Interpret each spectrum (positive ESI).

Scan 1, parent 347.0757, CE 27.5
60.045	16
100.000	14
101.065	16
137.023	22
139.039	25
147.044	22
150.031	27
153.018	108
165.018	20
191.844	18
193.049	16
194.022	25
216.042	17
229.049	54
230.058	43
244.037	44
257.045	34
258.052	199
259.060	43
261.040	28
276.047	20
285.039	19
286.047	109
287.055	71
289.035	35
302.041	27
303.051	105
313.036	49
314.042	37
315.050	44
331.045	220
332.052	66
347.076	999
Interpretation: [M+H]+ of C17H14O8. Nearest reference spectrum Syringetin, COc1cc(-c2oc3cc(O)cc(O)c3c(=O)c2O)cc(OC)c1O; the fit is partial, so an isomer is as likely.
Peak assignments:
- 137.023: C7H5O3+
- 139.039: C7H7O3+
- 150.031: C8H6O3+•
- 153.018: C7H5O4+ (loss of C10H10O4)
- 165.018: C8H5O4+ (loss of C9H10O4)
- 229.049: C13H9O4+ (loss of C4H6O4)
- 230.058: C13H10O4+•
- 244.037: C13H8O5+•
- 257.045: C14H9O5+ (loss of C3H6O3)
- 258.052: C14H10O5+•
- 259.060: C14H11O5+ (loss of C3H4O3)
- 261.040: C13H9O6+ (loss of C4H6O2)
- 285.039: C15H9O6+ (loss of C2H6O2)
- 286.047: C15H10O6+•
- 287.055: C15H11O6+ (loss of C2H4O2)
- 289.035: C14H9O7+ (loss of C3H6O)
- 303.051: C15H11O7+ (loss of C2H4O)
- 313.036: C16H9O7+ (loss of CH6O)
- 314.042: C16H10O7+•
- 315.050: C16H11O7+ (loss of CH4O)
- 331.045: C16H11O8+ (loss of CH4)
- 332.052: C16H12O8+•
- 347.076: precursor

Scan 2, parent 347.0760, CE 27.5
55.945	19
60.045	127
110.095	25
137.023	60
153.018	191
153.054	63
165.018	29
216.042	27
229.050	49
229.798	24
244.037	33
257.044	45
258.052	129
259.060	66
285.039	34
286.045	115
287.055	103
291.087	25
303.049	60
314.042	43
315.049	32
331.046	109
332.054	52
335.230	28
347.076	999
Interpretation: [M+H]+ of C17H14O8: Syringetin, COc1cc(-c2oc3cc(O)cc(O)c3c(=O)c2O)cc(OC)c1O, or an isomer much like it.
Peak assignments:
- 137.023: C7H5O3+
- 153.018: C7H5O4+ (loss of C10H10O4)
- 153.054: C8H9O3+ (loss of C9H6O5)
- 165.018: C8H5O4+ (loss of C9H10O4)
- 216.042: C12H8O4+•
- 229.050: C13H9O4+ (loss of C4H6O4)
- 244.037: C13H8O5+•
- 257.044: C14H9O5+ (loss of C3H6O3)
- 259.060: C14H11O5+ (loss of C3H4O3)
- 285.039: C15H9O6+ (loss of C2H6O2)
- 287.055: C15H11O6+ (loss of C2H4O2)
- 291.087: C15H15O6+ (loss of C2O2)
- 303.049: C15H11O7+ (loss of C2H4O)
- 314.042: C16H10O7+•
- 331.046: C16H11O8+ (loss of CH4)
- 347.076: precursor
Ranked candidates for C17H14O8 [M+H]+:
- 27% Syringetin, COc1cc(-c2oc3cc(O)cc(O)c3c(=O)c2O)cc(OC)c1O
- 73% something else

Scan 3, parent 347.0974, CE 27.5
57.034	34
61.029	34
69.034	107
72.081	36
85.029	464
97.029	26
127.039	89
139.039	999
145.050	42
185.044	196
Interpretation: Ion formula C14H19O10+; adduct and structure open. Likely class: Organooxygen compounds.
Peak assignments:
- 69.034: C4H5O+
- 85.029: C4H5O2+
- 127.039: C6H7O3+
- 139.039: C7H7O3+
- 145.050: C6H9O4+
- 185.044: C8H9O5+ (loss of C6H10O5)

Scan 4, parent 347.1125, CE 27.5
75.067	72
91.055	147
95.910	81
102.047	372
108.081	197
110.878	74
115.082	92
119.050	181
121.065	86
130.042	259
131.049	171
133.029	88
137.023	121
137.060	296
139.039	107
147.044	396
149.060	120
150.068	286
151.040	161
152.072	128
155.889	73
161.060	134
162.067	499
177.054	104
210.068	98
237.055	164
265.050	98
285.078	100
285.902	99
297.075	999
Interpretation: C18H19O7+; most likely C18H18O7 as [M+H]+. No structure assigned.
Peak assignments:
- 91.055: C7H7+
- 102.047: C8H6+•
- 119.050: C8H7O+
- 121.065: C8H9O+
- 130.042: C9H6O+•
- 131.049: C9H7O+
- 133.029: C8H5O2+
- 137.023: C7H5O3+
- 137.060: C8H9O2+
- 139.039: C7H7O3+
- 147.044: C9H7O2+
- 149.060: C9H9O2+ (loss of C9H10O5)
- 150.068: C9H10O2+•
- 151.040: C8H7O3+ (loss of C10H12O4)
- 161.060: C10H9O2+ (loss of C8H10O5)
- 162.067: C10H10O2+•
- 177.054: C10H9O3+ (loss of C8H10O4)
- 237.055: C15H9O3+ (loss of C3H10O4)
- 265.050: C16H9O4+ (loss of C2H10O3)
- 297.075: C17H13O5+ (loss of CH6O2)
Ranked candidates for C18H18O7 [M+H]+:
- 11% COc1cc(C2Oc3cc(C=O)cc(OC)c3OC2CO)ccc1O
- 8% COC(=O)c1ccc2c(c1)OC(c1ccc(O)c(OC)c1)C(CO)O2 (in silico)
- 6% COC(=O)c1ccc2c(c1)OC(CO)C(c1ccc(O)c(OC)c1)O2 (in silico)
- 75% something else

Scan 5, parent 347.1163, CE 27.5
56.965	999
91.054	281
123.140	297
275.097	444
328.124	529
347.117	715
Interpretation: Unassigned.

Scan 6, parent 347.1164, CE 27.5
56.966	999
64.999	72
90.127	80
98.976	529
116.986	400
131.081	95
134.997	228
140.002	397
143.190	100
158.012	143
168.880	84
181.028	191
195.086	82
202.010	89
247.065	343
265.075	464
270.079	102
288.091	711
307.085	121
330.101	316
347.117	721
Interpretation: Unknown.

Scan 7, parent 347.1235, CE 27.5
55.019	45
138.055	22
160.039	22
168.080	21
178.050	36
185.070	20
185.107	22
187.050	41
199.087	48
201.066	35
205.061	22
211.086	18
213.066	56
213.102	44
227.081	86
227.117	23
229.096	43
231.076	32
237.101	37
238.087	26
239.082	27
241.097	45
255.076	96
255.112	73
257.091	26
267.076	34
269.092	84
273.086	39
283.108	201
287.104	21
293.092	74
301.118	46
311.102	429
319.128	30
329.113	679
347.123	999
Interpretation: C17H19N2O6+; most likely C17H18N2O6 as [M+H]+. No structure assigned.
Peak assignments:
- 55.019: C3H3O+
- 178.050: C9H8NO3+ (loss of C8H11NO3)
- 187.050: C10H7N2O2+ (loss of C7H12O4)
- 199.087: C12H11N2O+ (loss of C5H8O5)
- 201.066: C11H9N2O2+ (loss of C6H10O4)
- 213.066: C12H9N2O2+ (loss of C5H10O4)
- 213.102: C13H13N2O+ (loss of C4H6O5)
- 231.076: C12H11N2O3+ (loss of C5H8O3)
- 241.097: C14H13N2O2+ (loss of C3H6O4)
- 255.076: C14H11N2O3+ (loss of C3H8O3)
- 255.112: C15H15N2O2+ (loss of C2H4O4)
- 269.092: C15H13N2O3+ (loss of C2H6O3)
- 283.108: C16H15N2O3+ (loss of CH2O2 + H2O)
- 293.092: C17H13N2O3+ (loss of 3 H2O)
- 301.118: C16H17N2O4+ (loss of CH2O2)
- 311.102: C17H15N2O4+ (loss of 2 H2O)
- 319.128: C16H19N2O5+ (loss of CO)
- 329.113: C17H17N2O5+ (loss of H2O)
- 347.123: precursor
Ranked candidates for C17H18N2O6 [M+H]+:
- 20% O=Cc1cc(CCC(=O)O)c(Cc2[nH]c(C=O)cc2CCC(=O)O)[nH]1
- 80% something else

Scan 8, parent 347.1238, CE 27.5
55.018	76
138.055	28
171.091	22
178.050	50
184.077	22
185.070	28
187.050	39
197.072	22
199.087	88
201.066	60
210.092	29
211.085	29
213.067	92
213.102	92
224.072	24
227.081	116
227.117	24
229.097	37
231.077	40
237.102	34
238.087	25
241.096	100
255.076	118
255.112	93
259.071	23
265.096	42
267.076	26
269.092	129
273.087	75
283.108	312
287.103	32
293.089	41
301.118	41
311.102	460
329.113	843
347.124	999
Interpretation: C17H19N2O6+; most likely C17H18N2O6 as [M+H]+. No structure assigned.
Peak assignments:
- 55.018: C3H3O+
- 178.050: C9H8NO3+ (loss of C8H11NO3)
- 187.050: C10H7N2O2+ (loss of C7H12O4)
- 199.087: C12H11N2O+ (loss of C5H8O5)
- 201.066: C11H9N2O2+ (loss of C6H10O4)
- 213.067: C12H9N2O2+ (loss of C5H10O4)
- 213.102: C13H13N2O+ (loss of C4H6O5)
- 227.081: C13H11N2O2+ (loss of C4H8O4)
- 229.097: C13H13N2O2+ (loss of C4H6O4)
- 231.077: C12H11N2O3+ (loss of C5H8O3)
- 237.102: C15H13N2O+ (loss of C2H6O5)
- 255.076: C14H11N2O3+ (loss of C3H8O3)
- 255.112: C15H15N2O2+ (loss of C2H4O4)
- 269.092: C15H13N2O3+ (loss of C2H6O3)
- 273.087: C14H13N2O4+ (loss of C3H6O2)
- 283.108: C16H15N2O3+ (loss of CH2O2 + H2O)
- 311.102: C17H15N2O4+ (loss of 2 H2O)
- 329.113: C17H17N2O5+ (loss of H2O)
- 347.124: precursor

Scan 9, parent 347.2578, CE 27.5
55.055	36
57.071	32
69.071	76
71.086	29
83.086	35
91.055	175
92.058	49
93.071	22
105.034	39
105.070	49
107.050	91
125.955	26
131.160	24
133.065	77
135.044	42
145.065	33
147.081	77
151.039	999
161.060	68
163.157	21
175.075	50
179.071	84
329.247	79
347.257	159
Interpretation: Ion formula C22H35O3+; adduct and structure open.
Peak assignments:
- 69.071: C5H9+
- 91.055: C7H7+
- 105.070: C8H9+
- 107.050: C7H7O+
- 133.065: C9H9O+
- 135.044: C8H7O2+
- 147.081: C10H11O+
- 151.039: C8H7O3+ (loss of C14H28)
- 161.060: C10H9O2+ (loss of C12H26O)
- 175.075: C11H11O2+ (loss of C11H24O)
- 179.071: C10H11O3+ (loss of C12H24)
- 329.247: C22H33O2+ (loss of H2O)
- 347.257: precursor
Ranked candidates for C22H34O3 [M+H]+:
- 30% Ginkgolic acid, CCCCCCC=CCCCCCCCc1cccc(O)c1C(=O)O
- 70% something else

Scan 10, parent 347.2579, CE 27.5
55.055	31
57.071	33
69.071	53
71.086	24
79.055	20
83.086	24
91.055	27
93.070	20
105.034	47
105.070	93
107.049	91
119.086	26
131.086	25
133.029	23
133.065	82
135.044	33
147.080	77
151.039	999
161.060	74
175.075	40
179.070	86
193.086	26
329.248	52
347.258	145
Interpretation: Ion formula C22H35O3+; adduct and structure open.
Peak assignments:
- 69.071: C5H9+
- 105.034: C7H5O+
- 105.070: C8H9+
- 107.049: C7H7O+
- 133.065: C9H9O+
- 147.080: C10H11O+
- 151.039: C8H7O3+ (loss of C14H28)
- 161.060: C10H9O2+ (loss of C12H26O)
- 175.075: C11H11O2+ (loss of C11H24O)
- 179.070: C10H11O3+ (loss of C12H24)
- 329.248: C22H33O2+ (loss of H2O)
- 347.258: precursor
Ranked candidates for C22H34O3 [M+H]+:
- 30% Ginkgolic acid, CCCCCCC=CCCCCCCCc1cccc(O)c1C(=O)O
- 70% something else

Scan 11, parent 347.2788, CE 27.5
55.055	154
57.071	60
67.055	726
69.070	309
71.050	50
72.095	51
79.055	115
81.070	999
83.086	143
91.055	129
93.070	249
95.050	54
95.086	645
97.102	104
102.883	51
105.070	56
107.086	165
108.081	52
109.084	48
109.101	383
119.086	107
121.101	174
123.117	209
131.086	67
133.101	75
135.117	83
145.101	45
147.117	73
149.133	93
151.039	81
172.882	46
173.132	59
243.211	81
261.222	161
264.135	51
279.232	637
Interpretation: C19H39O5+; most likely C19H38O5 as [M+H]+. No structure assigned.
Peak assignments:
- 55.055: C4H7+
- 57.071: C4H9+
- 67.055: C5H7+
- 69.070: C5H9+
- 71.050: C4H7O+
- 79.055: C6H7+
- 81.070: C6H9+
- 83.086: C6H11+
- 91.055: C7H7+
- 93.070: C7H9+
- 95.050: C6H7O+
- 95.086: C7H11+
- 97.102: C7H13+
- 105.070: C8H9+
- 107.086: C8H11+
- 109.101: C8H13+
- 119.086: C9H11+
- 121.101: C9H13+
- 123.117: C9H15+
- 131.086: C10H11+
- 133.101: C10H13+
- 135.117: C10H15+
- 145.101: C11H13+
- 147.117: C11H15+
- 149.133: C11H17+ (loss of C8H22O5)
- 173.132: C13H17+ (loss of C6H22O5)
- 243.211: C18H27+ (loss of CH12O5)
- 261.222: C18H29O+ (loss of CH10O4)
- 279.232: C18H31O2+ (loss of CH8O3)
Ranked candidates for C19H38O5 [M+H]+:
- 30% methyl (9S,12S,13S)-9,12,13-trihydroxyoctadecanoate, CCCCCC(O)C(O)CCC(O)CCCCCCCC(=O)OC
- 5% methyl 9,10,13-trihydroxyoctadecanoate, CCCCCC(O)CCC(O)C(O)CCCCCCCC(=O)OC
- 3% methyl 9,10,12-trihydroxyoctadecanoate, CCCCCCC(O)CC(O)C(O)CCCCCCCC(=O)OC
- 3% CCCCCC(O)C(O)CC(O)CCCCCCCCC(=O)OC (in silico)
- 59% something else

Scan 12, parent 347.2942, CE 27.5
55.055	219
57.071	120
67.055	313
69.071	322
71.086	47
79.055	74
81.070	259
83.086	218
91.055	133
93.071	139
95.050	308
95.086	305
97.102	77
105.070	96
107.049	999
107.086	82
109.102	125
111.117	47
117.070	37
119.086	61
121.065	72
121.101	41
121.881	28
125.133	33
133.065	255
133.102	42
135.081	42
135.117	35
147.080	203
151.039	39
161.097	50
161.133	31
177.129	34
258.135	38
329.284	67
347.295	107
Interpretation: Ion formula C23H39O2+; adduct and structure open.
Peak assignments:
- 55.055: C4H7+
- 57.071: C4H9+
- 67.055: C5H7+
- 69.071: C5H9+
- 71.086: C5H11+
- 79.055: C6H7+
- 81.070: C6H9+
- 83.086: C6H11+
- 91.055: C7H7+
- 93.071: C7H9+
- 95.050: C6H7O+
- 95.086: C7H11+
- 97.102: C7H13+
- 105.070: C8H9+
- 107.049: C7H7O+
- 107.086: C8H11+
- 109.102: C8H13+
- 111.117: C8H15+
- 119.086: C9H11+
- 121.065: C8H9O+
- 121.101: C9H13+
- 133.065: C9H9O+
- 133.102: C10H13+
- 135.081: C9H11O+
- 147.080: C10H11O+
- 161.097: C11H13O+ (loss of C12H26O)
- 329.284: C23H37O+ (loss of H2O)
- 347.295: precursor

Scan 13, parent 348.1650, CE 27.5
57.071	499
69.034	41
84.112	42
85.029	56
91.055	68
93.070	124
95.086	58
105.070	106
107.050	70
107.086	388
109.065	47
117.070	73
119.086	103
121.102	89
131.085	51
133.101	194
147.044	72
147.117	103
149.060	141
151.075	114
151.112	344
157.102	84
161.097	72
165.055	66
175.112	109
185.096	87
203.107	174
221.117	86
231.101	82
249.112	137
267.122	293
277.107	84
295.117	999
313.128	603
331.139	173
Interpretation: C15H26NO8+; most likely C15H22O8 as [M+NH4]+. No structure assigned.
Peak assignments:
- 57.071: C4H9+
- 69.034: C4H5O+
- 85.029: C4H5O2+
- 91.055: C7H7+
- 93.070: C7H9+
- 95.086: C7H11+
- 105.070: C8H9+
- 107.050: C7H7O+
- 107.086: C8H11+
- 109.065: C7H9O+
- 117.070: C9H9+
- 119.086: C9H11+
- 121.102: C9H13+
- 131.085: C10H11+
- 133.101: C10H13+
- 147.044: C9H7O2+
- 147.117: C11H15+
- 149.060: C9H9O2+ (loss of C6H17NO6)
- 151.075: C9H11O2+ (loss of C6H15NO6)
- 151.112: C10H15O+ (loss of C5H11NO7)
- 157.102: C12H13+ (loss of C3H13NO8)
- 161.097: C11H13O+ (loss of C4H13NO7)
- 165.055: C9H9O3+ (loss of C6H17NO5)
- 175.112: C12H15O+ (loss of C3H11NO7)
- 185.096: C13H13O+ (loss of C2H13NO7)
- 203.107: C13H15O2+ (loss of C2H11NO6)
- 221.117: C13H17O3+ (loss of C2H9NO5)
- 231.101: C14H15O3+ (loss of CH11NO5)
- 249.112: C14H17O4+ (loss of CH9NO4)
- 267.122: C14H19O5+ (loss of CH7NO3)
- 277.107: C15H17O5+ (loss of H9NO3)
- 295.117: C15H19O6+ (loss of 2 H2O + NH3)
- 313.128: C15H21O7+ (loss of H2O + NH3)
- 331.139: C15H23O8+ (loss of NH3)
Ranked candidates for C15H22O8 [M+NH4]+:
- 8% O=C(O)C(CC1CCCCCC1CC(C(=O)O)C(=O)O)C(=O)O
- 5% CC1CCC(CC(C(=O)O)C(=O)O)C(CC(C(=O)O)C(=O)O)C1
- 5% CC1CC(CC(C(=O)O)C(=O)O)C(CC(C(=O)O)C(=O)O)C1C
- 5% CC1CCCC(CC(C(=O)O)C(=O)O)C1CC(C(=O)O)C(=O)O
- 3% CC1CC(C)C(CC(C(=O)O)C(=O)O)C1CC(C(=O)O)C(=O)O
- 74% something else

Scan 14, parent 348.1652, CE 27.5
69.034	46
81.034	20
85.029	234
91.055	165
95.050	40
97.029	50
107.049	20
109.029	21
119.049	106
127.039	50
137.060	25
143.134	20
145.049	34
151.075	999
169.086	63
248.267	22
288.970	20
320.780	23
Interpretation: [M+NH4]+ of C15H22O8. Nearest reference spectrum Homovanillyl alcohol 4-O-glucoside, COc1cc(CCO)ccc1OC1OC(CO)C(O)C(O)C1O; the fit is partial, so an isomer is as likely.
Peak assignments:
- 81.034: C5H5O+
- 85.029: C4H5O2+
- 91.055: C7H7+
- 119.049: C8H7O+
- 151.075: C9H11O2+ (loss of C6H15NO6)
- 169.086: C9H13O3+ (loss of C6H13NO5)

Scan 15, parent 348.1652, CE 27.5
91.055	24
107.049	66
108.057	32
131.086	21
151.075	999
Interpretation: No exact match. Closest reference: a known compound, CC(C)c1ccc(CO)cc1OC1OC(CO)C(O)C(O)C1O ([M+NH4]+ 346.1860), shifted by +1.9793 (+O -CH2). Formula C15H22O8, [M+NH4]+. The formula is firmer than the structure.
Peak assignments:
- 91.055: C7H7+
- 107.049: C7H7O+
- 131.086: C10H11+
- 151.075: C9H11O2+ (loss of C6H15NO6)

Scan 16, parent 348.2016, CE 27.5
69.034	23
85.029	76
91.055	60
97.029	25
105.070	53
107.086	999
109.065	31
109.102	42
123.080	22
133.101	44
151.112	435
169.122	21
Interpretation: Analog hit: 2-(hydroxymethyl)-6-(6-hydroxy-6-methyl-3-propan-2-ylcyclohex-3-en-1-yl)oxyoxane-3,4,5-triol | CC(C)C1=CCC(C)(O)C(OC2OC(CO)C(O)C(O)C2O)C1 | [M+NH4]+ | delta -2.0157 | -H2. Likely C16H26O7, observed as [M+NH4]+. Treat the relationship as a lead only.
Peak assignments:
- 69.034: C4H5O+
- 85.029: C4H5O2+
- 91.055: C7H7+
- 97.029: C5H5O2+
- 105.070: C8H9+
- 107.086: C8H11+
- 109.102: C8H13+
- 133.101: C10H13+
- 151.112: C10H15O+ (loss of C6H15NO6)
- 169.122: C10H17O2+ (loss of C6H13NO5)

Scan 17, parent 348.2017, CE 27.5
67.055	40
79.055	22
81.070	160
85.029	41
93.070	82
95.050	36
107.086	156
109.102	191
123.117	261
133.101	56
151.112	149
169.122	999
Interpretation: C16H30NO7+; most likely C16H26O7 as [M+NH4]+. No structure assigned.
Peak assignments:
- 67.055: C5H7+
- 81.070: C6H9+
- 85.029: C4H5O2+
- 93.070: C7H9+
- 107.086: C8H11+
- 109.102: C8H13+
- 123.117: C9H15+
- 133.101: C10H13+
- 151.112: C10H15O+ (loss of C6H15NO6)
- 169.122: C10H17O2+ (loss of C6H13NO5)

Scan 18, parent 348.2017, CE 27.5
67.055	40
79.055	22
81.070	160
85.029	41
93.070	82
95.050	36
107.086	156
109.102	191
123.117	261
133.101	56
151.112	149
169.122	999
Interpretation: C16H30NO7+; most likely C16H26O7 as [M+NH4]+. No structure assigned.
Peak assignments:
- 67.055: C5H7+
- 81.070: C6H9+
- 85.029: C4H5O2+
- 93.070: C7H9+
- 107.086: C8H11+
- 109.102: C8H13+
- 123.117: C9H15+
- 133.101: C10H13+
- 151.112: C10H15O+ (loss of C6H15NO6)
- 169.122: C10H17O2+ (loss of C6H13NO5)

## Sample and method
Organism listed for the study: Ginkgo biloba
Acquired on: Q Exactive
Dataset: Reference metabolome of Ginkgo biloba, several tissues, redundant spectra removed
